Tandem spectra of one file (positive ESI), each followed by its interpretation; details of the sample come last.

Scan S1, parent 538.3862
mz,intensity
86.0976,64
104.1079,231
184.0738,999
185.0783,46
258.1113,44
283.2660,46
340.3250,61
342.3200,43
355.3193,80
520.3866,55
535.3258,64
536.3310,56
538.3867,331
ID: LPC 19:0, C27H56NO7P, [M+H]+; lysophosphatidylcholine by its class-specific fragments. tR 7.4 min.
Peak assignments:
  538.3867 C27H57NO7P+ precursor
  283.2660 C18H35O2+
  258.1113 C8H21NO6P+
  184.0738 C5H15NO4P+
  104.1079 C5H14NO+
  86.0976 C5H12N+

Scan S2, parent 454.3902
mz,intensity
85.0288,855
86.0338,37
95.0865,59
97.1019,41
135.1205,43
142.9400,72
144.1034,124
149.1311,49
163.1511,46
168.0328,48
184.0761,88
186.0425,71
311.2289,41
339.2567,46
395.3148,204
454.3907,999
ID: Fragments are those of a acylcarnitine. Mass fits CAR 20:1, C27H51NO4, as [M+H]+. tR 7.6 min.
Peak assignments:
  454.3907 C27H52NO4+ precursor
  144.1034 C7H14NO2+
  97.1019 C7H13+
  95.0865 C7H11+
  85.0288 C4H5O2+

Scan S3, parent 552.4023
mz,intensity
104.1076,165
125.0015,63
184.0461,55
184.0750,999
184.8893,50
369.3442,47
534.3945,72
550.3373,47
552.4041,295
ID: Fragments are those of a lysophosphatidylcholine. Mass fits LPC 20:0, C28H58NO7P, as [M+H]+. tR 7.8 min.
Peak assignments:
  552.4041 C28H59NO7P+ precursor
  534.3945 C28H57NO6P+ (loss of H2O)
  184.0750 C5H15NO4P+
  104.1076 C5H14NO+

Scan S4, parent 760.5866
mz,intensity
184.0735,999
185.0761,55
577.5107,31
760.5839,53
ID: PC 34:1, C42H82NO8P, [M+H]+; phosphatidylcholine by its class-specific fragments. tR 7.8 min.
Peak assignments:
  760.5839 C42H83NO8P+ precursor
  184.0735 C5H15NO4P+

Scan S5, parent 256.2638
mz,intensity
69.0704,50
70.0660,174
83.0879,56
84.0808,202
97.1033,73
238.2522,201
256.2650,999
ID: Ion C16H34NO+, likely [M+H]+ of C16H33NO; structure open. tR 8.6 min.
Peak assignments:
  256.2650 C16H34NO+ precursor
  84.0808 C5H10N+ (loss of C11H24O)
  70.0660 C4H8N+ (loss of C12H26O)
  69.0704 C5H9+ (loss of C11H25NO)

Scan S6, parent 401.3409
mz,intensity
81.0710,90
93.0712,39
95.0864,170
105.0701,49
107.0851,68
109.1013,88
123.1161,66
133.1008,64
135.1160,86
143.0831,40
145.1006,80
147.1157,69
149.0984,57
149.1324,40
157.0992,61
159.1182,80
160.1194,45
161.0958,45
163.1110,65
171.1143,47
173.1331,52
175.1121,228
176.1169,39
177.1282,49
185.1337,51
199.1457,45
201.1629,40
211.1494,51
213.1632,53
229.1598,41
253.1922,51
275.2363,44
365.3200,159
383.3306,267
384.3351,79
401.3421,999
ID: Composition C27H45O2+; not identified further. Likely class: Steroids and steroid derivatives. tR 8.9 min.
Peak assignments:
  401.3421 C27H45O2+ precursor
  383.3306 C27H43O+ (loss of H2O)
  365.3200 C27H41+ (loss of 2 H2O)
  229.1598 C16H21O+ (loss of C11H24O)
  211.1494 C16H19+ (loss of C11H26O2)
  185.1337 C14H17+
  177.1282 C12H17O+
  175.1121 C12H15O+
  173.1331 C13H17+
  159.1182 C12H15+
  149.1324 C11H17+
  133.1008 C10H13+
  109.1013 C8H13+
  107.0851 C8H11+
  105.0701 C8H9+
  95.0864 C7H11+
  93.0712 C7H9+
  81.0710 C6H9+

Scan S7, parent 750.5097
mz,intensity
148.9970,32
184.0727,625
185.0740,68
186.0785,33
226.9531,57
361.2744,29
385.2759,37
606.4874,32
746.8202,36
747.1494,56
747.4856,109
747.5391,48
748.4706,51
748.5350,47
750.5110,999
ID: phosphatidylcholine; PC 34:6; C42H72NO8P; [M+H]+. tR 9.1 min.
Peak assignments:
  750.5110 C42H73NO8P+ precursor
  385.2759 C25H37O3+
  361.2744 C23H37O3+

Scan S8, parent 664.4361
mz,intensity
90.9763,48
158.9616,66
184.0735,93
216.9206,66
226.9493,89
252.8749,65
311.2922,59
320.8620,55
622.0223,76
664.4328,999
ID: Precursor ion composition C37H63NO7P+; no structure assigned. tR 9.2 min.
Peak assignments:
  664.4328 C37H63NO7P+ precursor
  184.0735 C5H15NO4P+

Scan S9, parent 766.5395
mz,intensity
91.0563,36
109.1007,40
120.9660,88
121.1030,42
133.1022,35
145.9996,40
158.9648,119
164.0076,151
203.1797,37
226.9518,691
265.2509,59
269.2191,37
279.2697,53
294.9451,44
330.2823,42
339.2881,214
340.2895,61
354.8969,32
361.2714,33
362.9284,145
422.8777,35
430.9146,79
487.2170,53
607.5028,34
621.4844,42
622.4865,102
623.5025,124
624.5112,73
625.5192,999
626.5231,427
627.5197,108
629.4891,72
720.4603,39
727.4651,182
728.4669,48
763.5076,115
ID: Fragments are those of a phosphatidylethanolamine. Mass fits PE 38:5, C43H76NO8P, as [M+H]+. Sum composition; the individual chains are not resolved. tR 12.1 min.
Peak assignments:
  623.5025 C34H72O7P+ (loss of C9H5NO)
  330.2823 C22H36NO+
  279.2697 C19H35O+
  109.1007 C8H13+

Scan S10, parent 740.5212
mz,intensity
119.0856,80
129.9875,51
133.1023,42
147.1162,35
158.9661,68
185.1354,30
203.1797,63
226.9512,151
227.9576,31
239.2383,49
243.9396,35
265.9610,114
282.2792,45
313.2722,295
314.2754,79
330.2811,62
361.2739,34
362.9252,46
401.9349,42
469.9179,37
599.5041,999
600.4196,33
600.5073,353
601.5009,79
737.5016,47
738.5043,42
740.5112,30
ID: phosphatidylethanolamine; PE 36:4; C41H74NO8P; [M+H]+. tR 12.1 min.
Peak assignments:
  599.5041 C39H67O4+ (loss of C2H8NO4P)
  330.2811 C22H36NO+
  282.2792 C18H36NO+
  239.2383 C16H31O+
  203.1797 C15H23+
  133.1023 C10H13+
  119.0856 C9H11+

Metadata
Organism: Mus musculus
Acquired on: impact
Preparation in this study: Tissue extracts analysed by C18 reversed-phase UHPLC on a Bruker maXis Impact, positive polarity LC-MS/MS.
Method: C18 RP-UHPLC positive maXis Impact
Material: uterus
Treatment: Candida colonization
